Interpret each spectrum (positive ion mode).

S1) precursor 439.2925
strong (>30%): 183.150 [C10H19N2O+] 211.144 [C11H19N2O2+] 229.155 [C11H21N2O3+] 326.208 [C16H28N3O4+]
medium (5-30%): 126.055 [C6H8NO2+] 327.211 439.292 [precursor]
weak (<5%): 167.155 184.153 195.113 212.148 230.159 308.198
What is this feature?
C22H39N4O5+; most likely C22H38N4O5 as [M+H]+. No structure assigned. Observed at 2.9 min.
Ranked candidates for C22H38N4O5 [M+H]+: CC(C)CC(N)C(=O)N1CCCC1C(=O)N1CCCC1C(=O)NC(CC(C)C)C(=O)O: 0.09 | CCC(C)C(N)C(=O)N1CCCC1C(=O)N1CCCC1C(=O)NC(CC(C)C)C(=O)O (in silico): 0.07 | CCC(C)C(NC(=O)C1CCCN1C(=O)C1CCCN1C(=O)C(N)CC(C)C)C(=O)O (in silico): 0.04 | CCC(C)C(N)C(=O)N1CCCC1C(=O)N1CCCC1C(=O)NC(C(=O)O)C(C)CC (in silico): 0.04 | other: 0.76

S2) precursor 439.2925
strong (>30%): 183.150 [C10H19N2O+] 211.145 [C11H19N2O2+] 229.155 [C11H21N2O3+] 326.208 [C16H28N3O4+]
medium (5-30%): 120.081 126.055 [C6H8NO2+] 136.076 [C8H10NO+] 165.055 [C9H9O3+] 182.082 [C9H12NO3+] 231.113 [C13H15N2O2+] 327.212 439.293 [precursor]
weak (<5%): 110.072 116.071 129.102 132.102 166.087 184.153 195.113 212.148 230.159 279.146 308.197
Best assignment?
C22H39N4O5+; most likely C22H38N4O5 as [M+H]+. No structure assigned. Observed at 3.3 min.
Ranked candidates for C22H38N4O5 [M+H]+: CC(C)CC(N)C(=O)N1CCCC1C(=O)N1CCCC1C(=O)NC(CC(C)C)C(=O)O: 0.09 | CCC(C)C(N)C(=O)N1CCCC1C(=O)N1CCCC1C(=O)NC(CC(C)C)C(=O)O (in silico): 0.07 | CCC(C)C(NC(=O)C1CCCN1C(=O)C1CCCN1C(=O)C(N)CC(C)C)C(=O)O (in silico): 0.04 | CCC(C)C(N)C(=O)N1CCCC1C(=O)N1CCCC1C(=O)NC(C(=O)O)C(C)CC (in silico): 0.04 | other: 0.76

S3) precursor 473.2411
strong (>30%): 158.097 [C11H12N+] 185.108 [C12H13N2+] 196.076 [C13H10NO+] 243.135 [C11H19N2O4+] 298.192 [C18H24N3O+]
medium (5-30%): 129.103 130.050 [C5H8NO3+] 130.065 [C9H8N+] 141.102 [C7H13N2O+] 148.061 [C5H10NO4+] 156.081 [C11H10N+] 159.100 168.081 [C12H10N+] 184.076 [C12H10NO+] 197.129 [C10H17N2O2+] 213.103 [C13H13N2O+] 215.140 [C10H19N2O3+] 231.171 [C11H23N2O3+] 253.119 [C12H17N2O4+] 261.145 [C11H21N2O5+] 271.129 [C12H19N2O5+] 281.166 [C18H21N2O+] 299.124 [C13H19N2O6+] 299.195 302.172 [C13H24N3O5+] 309.160 [C19H21N2O2+] 326.187 [C19H24N3O2+]
weak (<5%): 159.092 [C10H11N2+]
Identity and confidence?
C24H33N4O6+; most likely C24H32N4O6 as [M+H]+. No structure assigned. Observed at 3.0 min.

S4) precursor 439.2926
strong (>30%): 183.149 [C10H19N2O+] 211.144 [C11H19N2O2+] 229.155 [C11H21N2O3+] 326.208 [C16H28N3O4+]
medium (5-30%): 126.055 [C6H8NO2+] 327.211 439.292 [precursor]
weak (<5%): 167.155 184.153 195.113 212.148 230.159 308.197
What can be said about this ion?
C22H39N4O5+; most likely C22H38N4O5 as [M+H]+. No structure assigned. Likely class: Polypeptides. Observed at 3.0 min.
Ranked candidates for C22H38N4O5 [M+H]+: CC(C)CC(N)C(=O)N1CCCC1C(=O)N1CCCC1C(=O)NC(CC(C)C)C(=O)O: 0.09 | CCC(C)C(N)C(=O)N1CCCC1C(=O)N1CCCC1C(=O)NC(CC(C)C)C(=O)O (in silico): 0.07 | CCC(C)C(NC(=O)C1CCCN1C(=O)C1CCCN1C(=O)C(N)CC(C)C)C(=O)O (in silico): 0.04 | CCC(C)C(N)C(=O)N1CCCC1C(=O)N1CCCC1C(=O)NC(C(=O)O)C(C)CC (in silico): 0.04 | other: 0.76

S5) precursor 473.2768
strong (>30%): 229.155 [C11H21N2O3+]
medium (5-30%): 120.081 217.134 [C13H17N2O+] 230.159 245.129 [C14H17N2O2+] 279.171 [C15H23N2O3+] 360.192 [C19H26N3O4+] 376.224 [C20H30N3O4+ (C5H7NO lost)] 473.277 [precursor]
weak (<5%): 126.055 167.118 183.150 195.113 218.138 246.132 263.140 342.182 377.227
What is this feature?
C25H37N4O5+; most likely C25H36N4O5 as [M+H]+. No structure assigned. Observed at 3.3 min.
Ranked candidates for C25H36N4O5 [M+H]+: CCC(C)C(NC(=O)C1CCCN1C(=O)C(Cc1ccccc1)NC(=O)C1CCCN1)C(=O)O (in silico): 0.19 | CC(C)CC(NC(=O)C1CCCN1C(=O)C(Cc1ccccc1)NC(=O)C1CCCN1)C(=O)O (in silico): 0.03 | other: 0.78

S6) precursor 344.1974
strong (>30%): 158.097 [C11H12N+]
medium (5-30%): 132.102 [C6H14NO2+] 141.102 [C7H13N2O+] 159.100 168.081 [C12H10N+] 170.097 [C12H12N+] 184.076 [C12H10NO+] 185.108 [C12H13N2+] 187.123 [C12H15N2+] 195.077 [C9H11N2O3+] 196.076 [C13H10NO+] 327.171 [C19H23N2O3+ (NH3 lost)]
weak (<5%): 143.073 144.081 156.081 159.092 159.113 170.060 174.092 183.150 184.153 185.165 187.108 [C8H15N2O3+] 213.103 288.135 301.155 328.175 344.198 [precursor]
Best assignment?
C19H26N3O3+; most likely C19H25N3O3 as [M+H]+. No structure assigned. Likely class: Carboxylic acids and derivatives. Observed at 3.3 min.
Ranked candidates for C19H25N3O3 [M+H]+: CCC(C)C(NC(=O)C1Cc2c([nH]c3ccccc23)C(C)N1)C(=O)O (in silico): 0.11 | CC(C)CC(NC(=O)C1Cc2c([nH]c3ccccc23)C(C)N1)C(=O)O (in silico): 0.03 | other: 0.86

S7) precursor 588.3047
strong (>30%): 166.087 [C9H12NO2+] 169.134 [C9H17N2O+] 197.129 [C10H17N2O2+] 227.103 [C10H15N2O4+] 263.140 [C14H19N2O3+] 326.172 [C15H24N3O5+] 344.182 [C15H26N3O6+]
medium (5-30%): 120.081 199.108 [C9H15N2O3+] 209.092 [C10H13N2O3+] 211.144 [C11H19N2O2+] 217.134 [C13H17N2O+] 229.119 [C10H17N2O4+] 245.114 [C10H17N2O5+] 245.129 [C14H17N2O2+] 247.129 [C10H19N2O5+] 343.199 [C15H27N4O5+] 345.186 374.172 [C19H24N3O5+] 491.252 588.302 [precursor]
weak (<5%): 129.103 181.097 183.150 [C10H19N2O+] 228.107 264.144 327.176 392.183
Best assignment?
C29H42N5O8+; most likely C29H41N5O8 as [M+H]+. No structure assigned. Observed at 3.1 min.

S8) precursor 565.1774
strong (>30%): 109.029 [C6H5O2+] 111.044 [C6H7O2+] 127.039 [C6H7O3+] 129.055 [C6H9O3+] 169.050 [C8H9O4+] 187.060 [C8H11O5+]
medium (5-30%): 101.060 [C5H9O2+] 103.039 [C4H7O3+] 109.065 [C7H9O+] 113.060 [C6H9O2+] 115.076 [C6H11O2+] 125.060 [C7H9O2+] 131.070 [C6H11O3+] 145.050 [C6H9O4+] 151.039 [C8H7O3+] 167.155 173.044 [C7H9O5+] 173.179 195.149 213.076 [C10H13O5+] 223.145 225.076 [C11H13O5+] 229.071 [C10H13O6+] 255.086 [C12H15O6+] 275.076 [C11H15O8+] 315.108 [C14H19O8+] 331.102 [C14H19O9+] 403.124 [C17H23O11+]
Identity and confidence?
The ion is C23H33O16+. Observed at 4.2 min.

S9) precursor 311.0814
strong (>30%): 156.012 [C6H6NO2S+ (*S(=O)(=O)c1ccc(N)cc1)] 156.077 [C6H10N3O2+ (*Nc1cc(OC)nc(OC)n1)] 311.081 [precursor]
medium (5-30%): 108.045 [C6H6NO+] 218.024 [C6H8N3O4S+ (*S(=O)(=O)Nc1cc(OC)nc(OC)n1)] 245.104 [C12H13N4O2+ (H2O2S lost)]
weak (<5%): 110.060 123.042 123.080 127.050 137.058 137.096 155.069 157.015 157.081 181.084 184.061 195.100 237.111 246.107
What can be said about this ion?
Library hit: Sulfadimethoxine; C12H14N4O4S; [M+H]+; COc1cc(NS(=O)(=O)c2ccc(N)cc2)nc(OC)n1. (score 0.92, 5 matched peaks). Observed at 4.1 min.

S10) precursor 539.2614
strong (>30%): 348.204 [C17H26N5O3+] 495.273 [C26H35N6O4+ (CO2 lost)]
medium (5-30%): 120.081 141.102 [C7H13N2O+] 183.124 [C8H15N4O+] 215.119 [C13H15N2O+] 243.114 [C14H15N2O2+] 243.150 [C15H19N2O+] 270.124 [C15H16N3O2+] 285.172 [C16H21N4O+] 302.198 [C16H24N5O+] 313.167 [C17H21N4O2+] 330.193 [C17H24N5O2+] 339.171 [C20H23N2O3+] 436.224 [C25H30N3O4+] 478.246 [C26H32N5O4+ (CH3NO2 lost)] 496.276 539.262 [precursor]
weak (<5%): 110.071 [C5H8N3+] 112.087 129.102 136.076 140.082 [C6H10N3O+] 166.098 [C8H12N3O+] 242.129 [C14H16N3O+] 349.207 437.228 479.250
What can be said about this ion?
C27H35N6O6+; most likely C27H34N6O6 as [M+H]+. No structure assigned. Observed at 3.7 min.

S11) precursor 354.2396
strong (>30%): 167.155 [C10H19N2+] 195.150 [C11H19N2O+] 223.145 [C12H19N2O2+] 257.187 [C13H25N2O3+ (C5H7NO lost)]
medium (5-30%): 168.158 201.124 [C9H17N2O3+] 224.148 354.240 [precursor]
weak (<5%): 100.076 110.072 116.071 120.081 129.103 144.102 155.118 196.153 211.145 211.181 229.155 241.156 258.190 323.172 336.229
Annotation?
C18H32N3O4+; most likely C18H31N3O4 as [M+H]+. No structure assigned. Observed at 3.0 min.

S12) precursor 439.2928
strong (>30%): 183.150 [C10H19N2O+] 229.155 [C11H21N2O3+] 326.208 [C16H28N3O4+]
medium (5-30%): 211.145 [C11H19N2O2+] 230.159 327.212
weak (<5%): 126.055 136.076 182.082 184.153 212.148 308.197 342.239 439.293 [precursor]
Best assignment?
C22H39N4O5+; most likely C22H38N4O5 as [M+H]+. No structure assigned. Observed at 3.2 min.
Ranked candidates for C22H38N4O5 [M+H]+: CC(C)CC(N)C(=O)N1CCCC1C(=O)N1CCCC1C(=O)NC(CC(C)C)C(=O)O: 0.09 | CCC(C)C(N)C(=O)N1CCCC1C(=O)N1CCCC1C(=O)NC(CC(C)C)C(=O)O (in silico): 0.07 | CCC(C)C(NC(=O)C1CCCN1C(=O)C1CCCN1C(=O)C(N)CC(C)C)C(=O)O (in silico): 0.04 | CCC(C)C(N)C(=O)N1CCCC1C(=O)N1CCCC1C(=O)NC(C(=O)O)C(C)CC (in silico): 0.04 | other: 0.76

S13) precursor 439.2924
strong (>30%): 183.150 [C10H19N2O+] 211.144 [C11H19N2O2+] 229.155 [C11H21N2O3+] 326.208 [C16H28N3O4+]
medium (5-30%): 126.055 [C6H8NO2+] 327.211 439.292 [precursor]
weak (<5%): 167.155 184.153 195.113 212.148 230.159 308.197
Which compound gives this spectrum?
C22H39N4O5+; most likely C22H38N4O5 as [M+H]+. No structure assigned. Observed at 2.8 min.
Ranked candidates for C22H38N4O5 [M+H]+: CC(C)CC(N)C(=O)N1CCCC1C(=O)N1CCCC1C(=O)NC(CC(C)C)C(=O)O: 0.09 | CCC(C)C(N)C(=O)N1CCCC1C(=O)N1CCCC1C(=O)NC(CC(C)C)C(=O)O (in silico): 0.07 | CCC(C)C(NC(=O)C1CCCN1C(=O)C1CCCN1C(=O)C(N)CC(C)C)C(=O)O (in silico): 0.04 | CCC(C)C(N)C(=O)N1CCCC1C(=O)N1CCCC1C(=O)NC(C(=O)O)C(C)CC (in silico): 0.04 | other: 0.76

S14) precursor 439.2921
strong (>30%): 229.155 [C11H21N2O3+]
medium (5-30%): 183.150 [C10H19N2O+] 211.145 [C11H19N2O2+] 230.159 326.208 [C16H28N3O4+]
weak (<5%): 110.072 116.071 120.081 126.055 132.102 133.086 184.153 195.114 212.148 308.198 327.212 342.240 393.287 439.293 [precursor]
What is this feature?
C22H39N4O5+; most likely C22H38N4O5 as [M+H]+. No structure assigned. Likely class: Polypeptides. Observed at 3.6 min.
Ranked candidates for C22H38N4O5 [M+H]+: CC(C)CC(N)C(=O)N1CCCC1C(=O)N1CCCC1C(=O)NC(CC(C)C)C(=O)O: 0.13 | CCC(C)C(N)C(=O)N1CCCC1C(=O)N1CCCC1C(=O)NC(CC(C)C)C(=O)O (in silico): 0.06 | CCC(C)C(N)C(=O)N1CCCC1C(=O)N1CCCC1C(=O)NC(C(=O)O)C(C)CC (in silico): 0.05 | CCC(C)C(NC(=O)C1CCCN1C(=O)C1CCCN1C(=O)C(N)CC(C)C)C(=O)O (in silico): 0.04 | other: 0.72

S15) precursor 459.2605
strong (>30%): 169.134 [C9H17N2O+] 197.129 [C10H17N2O2+] 263.140 [C14H19N2O3+] 360.193 [C19H26N3O4+ (C5H9NO lost)]
medium (5-30%): 126.055 [C6H8NO2+] 129.102 264.143 361.196 459.261 [precursor]
weak (<5%): 110.071 116.071 117.055 118.086 120.081 121.029 132.102 136.076 148.061 166.087 170.137 195.113 [C10H15N2O2+] 198.132 201.124 215.103 229.119 229.155 231.171 294.182
Best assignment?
C24H35N4O5+; most likely C24H34N4O5 as [M+H]+. No structure assigned. Observed at 2.9 min.
Ranked candidates for C24H34N4O5 [M+H]+: CC(C)C(N)C(=O)N1CCCC1C(=O)N1CCCC1C(=O)NC(Cc1ccccc1)C(=O)O (in silico): 0.23 | other: 0.77

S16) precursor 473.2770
strong (>30%): 229.155 [C11H21N2O3+]
medium (5-30%): 120.081 217.134 [C13H17N2O+] 230.159 245.129 [C14H17N2O2+] 360.192 [C19H26N3O4+] 376.224 [C20H30N3O4+ (C5H7NO lost)] 473.276 [precursor]
weak (<5%): 126.055 129.102 167.118 172.112 183.150 195.113 201.124 211.145 218.138 229.119 246.133 263.140 279.171 [C15H23N2O3+] 342.182 377.227 390.200
Best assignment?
C25H37N4O5+; most likely C25H36N4O5 as [M+H]+. No structure assigned. Likely class: Polypeptides. Observed at 3.5 min.
Ranked candidates for C25H36N4O5 [M+H]+: CCC(C)C(NC(=O)C1CCCN1C(=O)C(Cc1ccccc1)NC(=O)C1CCCN1)C(=O)O (in silico): 0.19 | CC(C)CC(NC(=O)C1CCCN1C(=O)C(Cc1ccccc1)NC(=O)C1CCCN1)C(=O)O (in silico): 0.03 | other: 0.78

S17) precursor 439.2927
strong (>30%): 183.150 [C10H19N2O+] 211.145 [C11H19N2O2+] 229.155 [C11H21N2O3+] 326.208 [C16H28N3O4+]
medium (5-30%): 195.113 [C10H15N2O2+] 230.159 308.198 [C16H26N3O3+] 327.212 393.287 [C21H37N4O3+ (CH2O2 lost)] 439.293 [precursor]
weak (<5%): 110.072 116.071 120.081 123.081 126.055 [C6H8NO2+] 129.103 132.102 [C6H14NO2+] 132.107 184.153 211.108 212.148 213.124 279.207 280.203 394.290 398.169 421.282
Best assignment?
C22H39N4O5+; most likely C22H38N4O5 as [M+H]+. No structure assigned. Observed at 3.6 min.
Ranked candidates for C22H38N4O5 [M+H]+: CC(C)CC(N)C(=O)N1CCCC1C(=O)N1CCCC1C(=O)NC(CC(C)C)C(=O)O: 0.09 | CCC(C)C(N)C(=O)N1CCCC1C(=O)N1CCCC1C(=O)NC(CC(C)C)C(=O)O (in silico): 0.07 | CCC(C)C(NC(=O)C1CCCN1C(=O)C1CCCN1C(=O)C(N)CC(C)C)C(=O)O (in silico): 0.04 | CCC(C)C(N)C(=O)N1CCCC1C(=O)N1CCCC1C(=O)NC(C(=O)O)C(C)CC (in silico): 0.04 | other: 0.76

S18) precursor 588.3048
strong (>30%): 227.103 [C10H15N2O4+] 344.182 [C15H26N3O6+]
medium (5-30%): 120.081 166.087 [C9H12NO2+] 169.134 [C9H17N2O+] 197.129 [C10H17N2O2+] 199.108 [C9H15N2O3+] 217.134 [C13H17N2O+] 229.119 [C10H17N2O4+] 245.129 [C14H17N2O2+] 247.130 [C10H19N2O5+] 263.140 [C14H19N2O3+] 326.172 [C15H24N3O5+] 345.186 491.251 [C24H35N4O7+ (C5H7NO lost)] 588.304 [precursor]
weak (<5%): 129.102 132.102 136.076 183.150 195.149 209.092 211.145 228.107 229.155 245.114 [C10H17N2O5+] 374.172 471.224
Best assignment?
C29H42N5O8+; most likely C29H41N5O8 as [M+H]+. No structure assigned. Observed at 3.3 min.

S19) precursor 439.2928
strong (>30%): 183.150 [C10H19N2O+] 211.145 [C11H19N2O2+] 229.155 [C11H21N2O3+] 326.208 [C16H28N3O4+]
medium (5-30%): 126.055 [C6H8NO2+] 136.076 [C8H10NO+] 165.055 [C9H9O3+] 182.082 [C9H12NO3+] 230.159 231.113 [C13H15N2O2+] 327.212 439.293 [precursor]
weak (<5%): 116.071 120.081 129.102 184.153 195.113 212.148 215.139 308.197 398.169
Which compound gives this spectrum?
C22H39N4O5+; most likely C22H38N4O5 as [M+H]+. No structure assigned. Observed at 3.1 min.
Ranked candidates for C22H38N4O5 [M+H]+: CC(C)CC(N)C(=O)N1CCCC1C(=O)N1CCCC1C(=O)NC(CC(C)C)C(=O)O: 0.09 | CCC(C)C(N)C(=O)N1CCCC1C(=O)N1CCCC1C(=O)NC(CC(C)C)C(=O)O (in silico): 0.07 | CCC(C)C(NC(=O)C1CCCN1C(=O)C1CCCN1C(=O)C(N)CC(C)C)C(=O)O (in silico): 0.04 | CCC(C)C(N)C(=O)N1CCCC1C(=O)N1CCCC1C(=O)NC(C(=O)O)C(C)CC (in silico): 0.04 | other: 0.76

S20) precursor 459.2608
strong (>30%): 169.134 [C9H17N2O+] 197.129 [C10H17N2O2+] 263.140 [C14H19N2O3+] 360.193 [C19H26N3O4+ (C5H9NO lost)]
medium (5-30%): 126.055 [C6H8NO2+] 361.196 459.261 [precursor]
weak (<5%): 102.055 110.072 116.071 120.081 129.103 132.102 136.076 155.082 166.087 170.137 195.113 198.132 201.123 213.124 229.119 229.155 231.171 264.143 294.182
Best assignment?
C24H35N4O5+; most likely C24H34N4O5 as [M+H]+. No structure assigned. Observed at 2.8 min.
Ranked candidates for C24H34N4O5 [M+H]+: CC(C)C(N)C(=O)N1CCCC1C(=O)N1CCCC1C(=O)NC(Cc1ccccc1)C(=O)O (in silico): 0.23 | other: 0.77

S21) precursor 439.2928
strong (>30%): 229.155 [C11H21N2O3+]
medium (5-30%): 183.150 [C10H19N2O+] 211.145 [C11H19N2O2+] 230.159 326.208 [C16H28N3O4+]
weak (<5%): 184.153 215.140 342.240 439.294 [precursor]
Identity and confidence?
C22H39N4O5+; most likely C22H38N4O5 as [M+H]+. No structure assigned. Observed at 3.4 min.
Ranked candidates for C22H38N4O5 [M+H]+: CC(C)CC(N)C(=O)N1CCCC1C(=O)N1CCCC1C(=O)NC(CC(C)C)C(=O)O: 0.13 | CCC(C)C(N)C(=O)N1CCCC1C(=O)N1CCCC1C(=O)NC(CC(C)C)C(=O)O (in silico): 0.06 | CCC(C)C(N)C(=O)N1CCCC1C(=O)N1CCCC1C(=O)NC(C(=O)O)C(C)CC (in silico): 0.05 | CCC(C)C(NC(=O)C1CCCN1C(=O)C1CCCN1C(=O)C(N)CC(C)C)C(=O)O (in silico): 0.04 | other: 0.72

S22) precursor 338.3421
strong (>30%): 109.101 [C8H13+] 111.117 [C8H15+] 121.101 [C9H13+] 135.117 [C10H15+] 149.133 [C11H17+] 209.079 303.305 [C22H39+ (H2O + NH3 lost)] 321.316 [C22H41O+ (NH3 lost)] 338.342 [precursor]
medium (5-30%): 100.076 [C5H10NO+] 107.086 [C8H11+] 111.081 114.092 [C6H12NO+] 123.081 123.117 [C9H15+] 125.096 [C8H13O+] 128.107 [C7H14NO+] 137.057 137.133 [C10H17+] 139.112 [C9H15O+] 142.123 [C8H16NO+] 163.148 [C12H19+] 177.164 [C13H21+] 191.180 233.900 255.900 256.916 268.264
What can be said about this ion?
C22H43NO, [M+H]+: FA 22:1 amide or an isomer (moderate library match). Double-bond position and branching are not determined. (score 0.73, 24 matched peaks). Observed at 8.3 min.

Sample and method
Source: Pseudomonas sp. OV397
Mass spectrometer: Q Exactive
This injection: extract: methanol-water (1:1); method: C18 reverse phase, positive mode, Q Exactive; strain: Pseudomonas sp. OV397; material: culture supernatant; medium: R2A
Project: Populus trees 153 microbial isolates
MassIVE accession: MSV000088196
